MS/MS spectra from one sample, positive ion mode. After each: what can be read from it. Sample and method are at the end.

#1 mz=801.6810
93.0244/3, 118.0818/3, 131.0496/3, 137.0516/3, 138.0354/3, 184.0732/100 C5H15NO4P+, 185.0777/11, 381.2995/4, 406.3327/5 C25H44NO3+, 442.2988/3, 530.3193/4, 659.5988/8, 661.6039/9, 662.6235/3
Which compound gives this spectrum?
[M+H]+ of SM 41:1;O2, C46H93N2O6P (rule-based lipid annotation). Observed at 9.2 min.

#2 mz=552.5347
88.0745/11 C4H10NO+, 98.9856/12, 115.0214/11, 173.0211/12, 189.0215/9, 192.1086/11, 225.1597/12, 233.9659/10, 235.0771/10, 235.1929/10, 242.2785/11, 243.2851/9, 250.2557/12, 263.2623/14, 264.2050/9, 264.2695/100 C18H34N+, 264.3083/9, 265.2650/15, 270.2751/13, 278.2826/17 C19H36N+, 282.2812/31 C18H36NO+, 285.0101/8, 290.1746/8, 296.2983/12, 313.1613/8, 337.3343/11, 351.2055/9, 381.2985/11, 387.2488/11, 411.3869/31 C26H51O3+, 412.3923/10, 501.3214/12, 505.3551/12, 515.1671/12, 535.4950/9, 550.6277/17
What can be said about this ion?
Fragments are those of a ceramide. Mass fits Cer 18:1;O2/17:0, C35H69NO3, as [M+H]+. Double-bond positions are not determined. Observed at 9.3 min.

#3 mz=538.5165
79.0521/12, 100.0824/8, 121.0990/9, 122.1161/11, 125.0263/13, 135.1130/10, 170.1933/12, 172.1647/9, 201.0435/11, 206.8774/13, 212.2383/12 C14H30N+, 216.1191/9, 233.1368/9, 233.1702/11, 256.2625/27 C16H34NO+, 264.2686/100 C18H34N+, 264.3280/10, 265.2742/15, 266.2887/9, 268.2888/11, 275.2821/9, 282.2795/35 C18H36NO+, 283.2847/17, 284.2995/12, 285.2977/9, 286.1760/12, 302.3030/10 C18H40NO2+, 312.3043/9, 330.0829/11, 348.2244/9, 463.2210/10, 481.2510/10, 484.4090/8, 496.3381/9, 523.5203/11, 538.5127/10
What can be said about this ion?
Lipid: Cer 18:1;O2/16:0 (C34H67NO3, [M+H]+). Observed at 9.4 min.

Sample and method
Organism listed for the study: Homo sapiens
Acquired on: maXis
Preparation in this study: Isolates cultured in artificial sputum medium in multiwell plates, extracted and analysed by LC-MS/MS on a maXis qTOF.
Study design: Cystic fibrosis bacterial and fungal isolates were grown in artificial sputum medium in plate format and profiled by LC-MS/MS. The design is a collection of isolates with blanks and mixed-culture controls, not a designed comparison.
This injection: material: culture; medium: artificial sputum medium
Dataset: CF Strains ASM Media
Repository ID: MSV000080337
